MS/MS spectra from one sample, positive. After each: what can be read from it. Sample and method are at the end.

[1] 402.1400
(257.081,28) = C15H13O4+,(259.097,19) = C15H15O4+,(275.091,23) = C15H15O5+,(285.076,20) = C16H13O5+,(303.087,38) = C16H15O6+ loss of CH9NO4,(321.060,40) = C15H13O8+ loss of C2H11NO2,(321.098,50) = C16H17O7+ loss of CH7NO3,(331.082,36) = C17H15O7+ loss of H9NO3,(339.070,27) = C15H15O9+ loss of C2H9NO,(339.109,33) = C16H19O8+ loss of CH5NO2,(349.055,38),(349.092,76) = C17H17O8+ loss of 2 H2O + NH3,(349.129,19),(367.065,55),(367.103,100) = C17H19O9+ loss of H2O + NH3,(367.140,21),(385.067,23),(385.116,37) = C17H21O10+ loss of NH3
Identity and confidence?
Ion C17H24NO10+, likely [M+NH4]+ of C17H20O10; structure open. It comes off at 2.6 min.

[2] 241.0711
(125.060,7) = C7H9O2+,(135.080,8) = C9H11O+,(149.060,7) = C9H9O2+ loss of C2H4O4,(153.055,100) = C8H9O3+ loss of C3H4O3,(153.090,6) = C9H13O2+ loss of C2O4,(163.075,9) = C10H11O2+ loss of CH2O4,(167.070,7) = C9H11O3+ loss of C2H2O3,(171.065,9) = C8H11O4+ loss of C3H2O2,(177.055,8) = C10H9O3+ loss of CH2O2 + H2O,(177.091,8),(182.081,10),(195.065,17) = C10H11O4+ loss of CH2O2,(205.085,7),(213.076,98) = C10H13O5+ loss of CO,(223.058,7),(223.097,6),(224.092,7),(241.070,20) = C11H13O6+ (precursor)
Identity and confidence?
Ion C11H13O6+, likely [M+H]+ of C11H12O6; structure open. It comes off at 2.6 min.

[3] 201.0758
(67.054,12) = C5H7+,(81.070,6) = C6H9+,(85.065,5) = C5H9O+,(95.049,33) = C6H7O+,(95.086,10) = C7H11+,(97.065,19) = C6H9O+,(99.044,7),(109.065,33) = C7H9O+ loss of C2H4O4,(109.102,7),(127.075,79) = C7H11O2+ loss of C2H2O3,(137.060,26) = C8H9O2+ loss of CH2O2 + H2O,(137.096,6),(141.055,10) = C7H9O3+ loss of C2H4O2,(155.070,100) = C8H11O3+ loss of CH2O2,(165.055,19) = C9H9O3+ loss of 2 H2O,(165.091,7),(183.065,10) = C9H11O4+ loss of H2O,(201.075,9) = C9H13O5+ (precursor)
Identity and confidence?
Level 3: related to the [M+H]+ ion of Hydroxyphenyllactic acid, O=C(O)C(O)Cc1ccc(O)cc1, with +H2O (+18.0106 Da). Ion formula C9H13O5+. Treat the relationship as a lead only. It comes off at 2.6 min.

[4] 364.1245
(74.097,30),(167.070,18) = C9H11O3+,(219.066,20) = C12H11O4+,(221.082,21) = C12H13O4+,(237.076,47) = C12H13O5+,(255.087,20) = C12H15O6+,(265.071,51) = C13H13O6+ loss of CH9NO4,(265.107,26),(283.082,81) = C13H15O7+ loss of CH7NO3,(283.118,31),(293.066,35) = C14H13O7+ loss of H9NO3,(293.102,34),(301.092,36) = C13H17O8+ loss of CH5NO2,(311.077,100) = C14H15O8+ loss of 2 H2O + NH3,(311.113,43),(329.087,100) = C14H17O9+ loss of H2O + NH3,(329.124,42),(347.097,26) = C14H19O10+ loss of NH3
Annotation?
Ion formula C14H22NO10+; adduct and structure open. It comes off at 2.6 min.

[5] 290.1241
(99.044,18) = C5H7O2+,(151.075,21) = C9H11O2+,(155.070,23) = C8H11O3+,(165.091,18) = C10H13O2+,(167.070,22) = C9H11O3+,(181.086,20) = C10H13O3+,(191.070,25) = C11H11O3+ loss of CH9NO4,(191.106,17),(209.081,53) = C11H13O4+ loss of CH7NO3,(215.092,26) = C10H15O5+ loss of C2H5NO2,(219.101,20),(227.092,50) = C11H15O5+ loss of CH5NO2,(237.076,59) = C12H13O5+ loss of 2 H2O + NH3,(237.112,36),(255.051,17),(255.087,100) = C12H15O6+ loss of H2O + NH3,(255.123,33),(273.097,54) = C12H17O7+ loss of NH3
What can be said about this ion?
Ion C12H20NO7+, likely [M+NH4]+ of C12H16O7; structure open. It comes off at 2.7 min.

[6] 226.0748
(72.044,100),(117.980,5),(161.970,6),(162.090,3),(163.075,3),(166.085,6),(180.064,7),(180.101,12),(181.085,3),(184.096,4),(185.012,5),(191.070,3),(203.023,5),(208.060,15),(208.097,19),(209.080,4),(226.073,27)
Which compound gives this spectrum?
No annotation. It comes off at 2.7 min.

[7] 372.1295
(130.159,18),(201.090,18) = C13H13O2+,(245.081,23) = C14H13O4+,(247.097,17) = C14H15O4+,(273.077,31) = C15H13O5+ loss of CH9NO4,(273.112,17),(291.087,49) = C15H15O6+ loss of CH7NO3,(291.123,21),(301.108,18),(309.098,36) = C15H17O7+ loss of CH5NO2,(319.045,17),(319.082,63) = C16H15O7+ loss of 2 H2O + NH3,(319.119,37),(337.055,20),(337.093,100) = C16H17O8+ loss of H2O + NH3,(337.129,36),(355.103,57) = C16H19O9+ loss of NH3,(372.125,23) = C16H22NO9+ (precursor)
Best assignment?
Ion formula C16H22NO9+; adduct and structure open. It comes off at 2.8 min.

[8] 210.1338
(59.049,12) = C3H7O+,(60.053,4),(87.044,100) = C4H7O2+,(89.060,6) = C4H9O2+,(90.063,4),(103.076,7) = C5H11O2+,(104.079,7),(164.069,4),(164.106,3),(192.065,8),(192.101,9),(193.049,4)
Annotation?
Ion C8H20NO5+, likely [M+NH4]+ of C8H16O5; structure open. It comes off at 2.8 min.

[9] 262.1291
(97.065,8) = C6H9O+,(98.097,22) = C6H12N+,(115.076,4) = C6H11O2+,(116.107,14) = C6H14NO+,(139.075,5) = C8H11O2+,(144.102,100) = C7H14NO2+,(181.086,7) = C10H13O3+ loss of CH7NO3,(185.081,3),(199.096,7) = C10H15O4+ loss of CH5NO2,(209.081,4) = C11H13O4+ loss of 2 H2O + NH3,(209.117,3),(227.092,11) = C11H15O5+ loss of H2O + NH3,(245.102,9) = C11H17O6+ loss of NH3
What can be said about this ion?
Ion C11H20NO6+, likely [M+H]+ of C11H19NO6; structure open. It comes off at 3.0 min.

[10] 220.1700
(58.065,9) = C3H8N+,(143.086,4) = C11H11+ loss of C3H11NO,(161.096,100) = C11H13O+ loss of C3H9N,(185.081,4),(220.170,69) = C14H22NO+ (precursor)
What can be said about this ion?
Ion formula C14H22NO+; adduct and structure open. It comes off at 3.0 min.

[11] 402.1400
(130.159,48),(202.108,22) = C9H16NO4+,(231.102,18) = C14H15O3+,(259.097,17) = C15H15O4+,(275.092,22) = C15H15O5+,(293.102,22) = C15H17O6+,(303.087,43) = C16H15O6+ loss of CH9NO4,(303.123,30),(321.097,66) = C16H17O7+ loss of CH7NO3,(321.134,22),(331.081,22) = C17H15O7+ loss of H9NO3,(331.119,26),(339.108,35) = C16H19O8+ loss of CH5NO2,(349.092,63) = C17H17O8+ loss of 2 H2O + NH3,(349.129,46),(367.102,100) = C17H19O9+ loss of H2O + NH3,(367.140,43),(385.110,44)
Annotation?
Ion formula C17H24NO10+; adduct and structure open. It comes off at 3.0 min.

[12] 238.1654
(89.060,85) = C4H9O2+,(133.086,100) = C6H13O3+,(138.055,5),(192.101,5),(220.061,3),(220.097,8),(221.139,59) = C10H21O5+ loss of NH3,(238.165,12) = C10H24NO5+ (precursor)
Best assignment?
Ion formula C10H24NO5+; adduct and structure open. It comes off at 3.1 min.

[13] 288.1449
(101.060,18) = C5H9O2+,(111.044,22) = C6H7O2+,(125.060,34) = C7H9O2+,(143.070,17) = C7H11O3+,(151.075,21) = C9H11O2+,(153.055,21) = C8H9O3+,(178.071,50) = C6H12NO5+,(189.091,26) = C12H13O2+ loss of CH9NO4,(193.086,23) = C11H13O3+ loss of C2H9NO3,(207.101,31) = C12H15O3+ loss of CH7NO3,(217.086,30) = C13H13O3+ loss of H9NO3,(225.112,20) = C12H17O4+ loss of CH5NO2,(235.097,57) = C13H15O4+ loss of 2 H2O + NH3,(253.071,23),(253.107,100) = C13H17O5+ loss of H2O + NH3,(271.082,21),(271.118,46) = C13H19O6+ loss of NH3,(288.146,18) = C13H22NO6+ (precursor)
Which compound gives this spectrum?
Ion formula C13H22NO6+; adduct and structure open. It comes off at 3.1 min.

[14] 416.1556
(89.060,20) = C4H9O2+,(103.039,52) = C4H7O3+,(130.159,100),(271.097,17) = C16H15O4+,(289.108,21) = C16H17O5+,(299.092,20) = C17H15O5+,(307.118,15) = C16H19O6+,(317.102,40) = C17H17O6+ loss of CH9NO4,(317.139,19),(335.113,50) = C17H19O7+ loss of CH7NO3,(345.097,29) = C18H17O7+ loss of H9NO3,(345.134,20),(353.124,34) = C17H21O8+ loss of CH5NO2,(363.107,59) = C18H19O8+ loss of 2 H2O + NH3,(363.145,33),(381.118,79) = C18H21O9+ loss of H2O + NH3,(381.157,22),(399.127,27) = C18H23O10+ loss of NH3
What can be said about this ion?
Ion formula C18H26NO10+; adduct and structure open. It comes off at 3.2 min.

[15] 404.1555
(87.044,10) = C4H7O2+,(89.060,19) = C4H9O2+,(103.039,21) = C4H7O3+,(130.159,100),(133.086,9) = C6H13O3+,(174.149,8) = C9H20NO2+,(277.108,10) = C15H17O5+,(305.102,18) = C16H17O6+ loss of CH9NO4,(305.139,8),(323.113,26) = C16H19O7+ loss of CH7NO3,(333.097,12) = C17H17O7+ loss of H9NO3,(341.123,9) = C16H21O8+ loss of CH5NO2,(351.108,29) = C17H19O8+ loss of 2 H2O + NH3,(351.145,12),(369.118,32) = C17H21O9+ loss of H2O + NH3,(369.156,8),(387.129,8) = C17H23O10+ loss of NH3,(387.209,9)
What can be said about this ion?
Ion formula C17H26NO10+; adduct and structure open. It comes off at 3.2 min.

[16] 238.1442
(192.101,5) = C11H14NO2+ loss of C2H6O,(192.138,10) = C12H18NO+ loss of CH2O2,(202.122,5) = C13H16NO+ loss of 2 H2O,(220.063,3),(220.101,7),(220.133,68) = C13H18NO2+ loss of H2O,(238.144,100) = C13H20NO3+ (precursor)
Which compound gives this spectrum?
Ion C13H20NO3+, likely [M+H]+ of C13H19NO3; structure open. It comes off at 3.2 min.

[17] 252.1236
(57.034,2),(160.112,8) = C11H14N+ loss of C2H4O4,(164.107,2),(173.081,2),(178.122,7) = C11H16NO+ loss of C2H2O3,(188.106,2),(192.065,2),(206.118,18) = C12H16NO2+ loss of CH2O2,(217.107,3),(224.128,56) = C12H18NO3+ loss of CO,(234.076,3),(234.112,3) = C13H16NO3+ loss of H2O,(252.123,100) = C13H18NO4+ (precursor)
Which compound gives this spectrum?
Ion formula C13H18NO4+; adduct and structure open. It comes off at 3.2 min.

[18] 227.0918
(100.112,4),(109.065,7) = C7H9O+,(121.065,5) = C8H9O+,(121.101,7) = C9H13+,(123.081,15) = C8H11O+,(135.080,5) = C9H11O+ loss of C2H4O4,(139.075,62) = C8H11O2+ loss of C3H4O3,(149.096,5) = C10H13O+ loss of CH2O4,(163.075,13) = C10H11O2+ loss of CH2O2 + H2O,(163.112,4),(167.070,9) = C9H11O3+ loss of C2H4O2,(167.107,3),(169.086,11) = C9H13O3+ loss of C2H2O2,(181.086,100) = C10H13O3+ loss of CH2O2,(191.107,4),(209.081,13) = C11H13O4+ loss of H2O,(209.116,3),(227.091,8) = C11H15O5+ (precursor)
Best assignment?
Ion formula C11H15O5+; adduct and structure open. It comes off at 3.3 min.

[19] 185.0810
(83.049,6),(85.029,56) = C4H5O2+,(93.070,30) = C7H9+ loss of C2H4O4,(95.086,25) = C7H11+ loss of C2H2O4,(97.065,18) = C6H9O+ loss of C3H4O3,(99.044,8),(111.044,6),(111.081,15) = C7H11O+ loss of C2H2O3,(121.065,60) = C8H9O+ loss of CH2O2 + H2O,(121.101,7),(123.081,100) = C8H11O+ loss of CH2O3,(125.060,81) = C7H9O2+ loss of C2H4O2,(127.039,23),(133.076,8),(139.075,39) = C8H11O2+ loss of CH2O2,(139.112,9),(167.070,55) = C9H11O3+ loss of H2O,(185.081,28) = C9H13O4+ (precursor)
Which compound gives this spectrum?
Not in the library, but it fragments like Hydroxyphenyllactic acid (O=C(O)C(O)Cc1ccc(O)cc1) offset by +2.0157 = +H2. Ion C9H13O4+, neutral C9H12O4. The link is tentative. It comes off at 3.3 min.

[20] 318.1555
(74.096,30),(97.065,17) = C6H9O+,(177.091,22) = C11H13O2+,(191.106,20) = C12H15O2+,(195.101,28) = C11H15O3+,(199.133,22) = C11H19O3+,(219.102,33) = C13H15O3+ loss of CH9NO4,(223.097,17) = C12H15O4+ loss of C2H9NO3,(237.112,51) = C13H17O4+ loss of CH7NO3,(247.097,23) = C14H15O4+ loss of H9NO3,(255.087,17) = C12H15O6+ loss of C2H9NO,(255.123,38) = C13H19O5+ loss of CH5NO2,(265.107,70) = C14H17O5+ loss of 2 H2O + NH3,(265.144,41),(283.082,31),(283.118,100) = C14H19O6+ loss of H2O + NH3,(283.153,17),(301.128,44) = C14H21O7+ loss of NH3
Identity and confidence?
Ion formula C14H24NO7+; adduct and structure open. It comes off at 3.4 min.

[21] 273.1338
(81.070,8) = C6H9+,(101.060,35) = C5H9O2+,(109.065,37) = C7H9O+,(111.044,29) = C6H7O2+,(121.101,22) = C9H13+,(123.081,21) = C8H11O+,(123.117,9) = C9H15+,(127.075,43) = C7H11O2+,(139.112,31) = C9H15O+,(149.096,7) = C10H13O+,(157.122,9) = C9H17O2+,(167.107,24) = C10H15O2+,(169.086,100) = C9H13O3+,(181.122,8) = C11H17O2+ loss of C2H4O4,(185.117,9) = C10H17O3+ loss of C3H4O3,(195.101,9) = C11H15O3+ loss of C2H6O3,(227.127,18) = C12H19O4+ loss of CH2O2,(255.123,7) = C13H19O5+ loss of H2O
Best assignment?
Ion C13H21O6+, likely [M+H]+ of C13H20O6; structure open. It comes off at 3.5 min.

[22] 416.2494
(73.028,97) = C3H5O2+,(87.044,5) = C4H7O2+,(89.060,100) = C4H9O2+,(130.159,29),(133.086,67) = C6H13O3+,(177.112,25) = C8H17O4+,(205.107,8) = C9H17O5+,(317.102,6),(317.138,7),(335.112,7),(335.149,6),(345.133,6),(363.106,8),(363.143,11),(371.228,30) = C16H35O9+ loss of CH3NO,(381.116,13),(381.155,10),(399.219,12)
Annotation?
Ion formula C17H38NO10+; adduct and structure open. It comes off at 3.5 min.

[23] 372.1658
(74.096,22),(89.060,28) = C4H9O2+,(130.159,44),(231.102,15) = C14H15O3+,(245.117,22) = C15H17O3+,(263.128,16) = C15H19O4+,(273.113,33) = C16H17O4+ loss of CH9NO4,(277.107,15) = C15H17O5+ loss of C2H9NO3,(291.123,51) = C16H19O5+ loss of CH7NO3,(301.107,20) = C17H17O5+ loss of H9NO3,(309.134,36) = C16H21O6+ loss of CH5NO2,(319.118,60) = C17H19O6+ loss of 2 H2O + NH3,(319.155,22),(337.092,24),(337.129,100) = C17H21O7+ loss of H2O + NH3,(337.165,23),(355.139,43) = C17H23O8+ loss of NH3,(372.164,15) = C17H26NO8+ (precursor)
What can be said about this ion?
Ion formula C17H26NO8+; adduct and structure open. It comes off at 3.6 min.

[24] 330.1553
(74.096,14),(189.091,13) = C12H13O2+,(203.106,18) = C13H15O2+,(207.101,16) = C12H15O3+,(221.117,17) = C13H17O3+,(231.102,26) = C14H15O3+ loss of CH9NO4,(235.096,13) = C13H15O4+ loss of C2H9NO3,(249.112,52) = C14H17O4+ loss of CH7NO3,(253.107,14) = C13H17O5+ loss of C2H7NO2,(259.097,14) = C15H15O4+ loss of H9NO3,(267.123,44) = C14H19O5+ loss of CH5NO2,(277.108,53) = C15H17O5+ loss of 2 H2O + NH3,(277.143,16),(295.083,13),(295.118,100) = C15H19O6+ loss of H2O + NH3,(295.153,21),(313.128,55) = C15H21O7+ loss of NH3,(330.158,13) = C15H24NO7+ (precursor)
What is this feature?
Ion C15H24NO7+, likely [M+NH4]+ of C15H20O7; structure open. It comes off at 3.6 min.

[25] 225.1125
(95.086,20) = C7H11+,(97.065,15) = C6H9O+,(99.044,18) = C5H7O2+,(109.065,15) = C7H9O+,(111.044,26) = C6H7O2+,(119.086,18) = C9H11+,(121.101,41) = C9H13+,(123.080,36) = C8H11O+,(133.101,17) = C10H13+ loss of C2H4O4,(137.096,33) = C9H13O+ loss of C3H4O3,(161.096,23) = C11H13O+ loss of CH2O2 + H2O,(165.091,100) = C10H13O2+ loss of C2H4O2,(167.070,22) = C9H11O3+ loss of C3H6O,(179.106,44) = C11H15O2+ loss of CH2O2,(189.091,15) = C12H13O2+ loss of 2 H2O,(207.101,42) = C12H15O3+ loss of H2O,(207.137,16),(225.112,90) = C12H17O4+ (precursor)
Which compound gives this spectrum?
Ion formula C12H17O4+; adduct and structure open. It comes off at 3.6 min.

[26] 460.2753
(59.049,10) = C3H7O+,(73.028,80) = C3H5O2+,(74.097,9),(87.044,11) = C4H7O2+,(89.060,100) = C4H9O2+,(103.039,10) = C4H7O3+,(117.055,19) = C5H9O3+,(130.159,44),(133.086,60) = C6H13O3+,(174.149,9) = C9H20NO2+,(177.112,19) = C8H17O4+,(205.107,7) = C9H17O5+,(379.139,10),(407.126,11),(407.180,8),(415.253,14) = C18H39O10+ loss of CH3NO,(425.138,11),(443.245,10)
What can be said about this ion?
Ion formula C19H42NO11+; adduct and structure open. It comes off at 3.7 min.

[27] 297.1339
(109.065,39) = C7H9O+,(111.044,29) = C6H7O2+,(123.081,36) = C8H11O+,(139.075,31) = C8H11O2+,(153.055,36) = C8H9O3+,(173.096,30) = C12H13O+,(177.091,34) = C11H13O2+,(179.107,27) = C11H15O2+,(191.107,50) = C12H15O2+,(205.123,32) = C13H17O2+ loss of C2H4O4,(215.107,36) = C14H15O2+ loss of CH6O4,(219.102,45) = C13H15O3+ loss of C2H6O3,(233.117,79) = C14H17O3+ loss of CH2O2 + H2O,(237.112,33) = C13H17O4+ loss of C2H4O2,(251.128,55) = C14H19O4+ loss of CH2O2,(261.112,53) = C15H17O4+ loss of 2 H2O,(279.122,100) = C15H19O5+ loss of H2O,(297.133,96) = C15H21O6+ (precursor)
What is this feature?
Ion formula C15H21O6+; adduct and structure open. It comes off at 3.7 min.

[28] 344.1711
(74.096,38),(203.106,18) = C13H15O2+,(217.123,19) = C14H17O2+,(235.097,16) = C13H15O4+,(245.117,31) = C15H17O3+ loss of CH9NO4,(249.112,17) = C14H17O4+ loss of C2H9NO3,(263.092,29) = C14H15O5+ loss of C2H11NO2,(263.128,47) = C15H19O4+ loss of CH7NO3,(273.113,18) = C16H17O4+ loss of H9NO3,(281.102,32) = C14H17O6+ loss of C2H9NO,(281.138,28) = C15H21O5+ loss of CH5NO2,(291.087,21),(291.123,65) = C16H19O5+ loss of 2 H2O + NH3,(309.097,54),(309.134,100) = C16H21O6+ loss of H2O + NH3,(327.107,37),(327.145,47) = C16H23O7+ loss of NH3,(344.175,15)
Which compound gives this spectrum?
Ion formula C16H26NO7+; adduct and structure open. It comes off at 3.7 min.

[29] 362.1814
(74.096,57),(97.065,63) = C6H9O+,(101.060,36) = C5H9O2+,(109.065,52) = C7H9O+,(111.081,37) = C7H11O+,(113.060,36) = C6H9O2+,(123.081,49) = C8H11O+,(125.060,36) = C7H9O2+,(139.075,39) = C8H11O2+,(169.086,100) = C9H13O3+,(181.086,33) = C10H13O3+,(183.102,34) = C10H15O3+,(263.128,32) = C15H19O4+ loss of CH9NO4,(281.138,48) = C15H21O5+ loss of CH7NO3,(309.134,60) = C16H21O6+ loss of 2 H2O + NH3,(327.107,38),(327.144,78) = C16H23O7+ loss of H2O + NH3,(345.155,43) = C16H25O8+ loss of NH3
Which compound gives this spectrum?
Ion formula C16H28NO8+; adduct and structure open. It comes off at 3.7 min.

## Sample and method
Organism listed for the study: Cyanobacteria
Mass spectrometer: Q Exactive
Preparation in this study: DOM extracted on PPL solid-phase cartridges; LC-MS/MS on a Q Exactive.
Study design: Non-targeted LC-MS/MS of dissolved organic matter (DOM) extracted with PPL solid phase from cyanobacteria samples.
Extract: PPL solid phase extraction
Material: dissolved organic matter PPL extract
Title: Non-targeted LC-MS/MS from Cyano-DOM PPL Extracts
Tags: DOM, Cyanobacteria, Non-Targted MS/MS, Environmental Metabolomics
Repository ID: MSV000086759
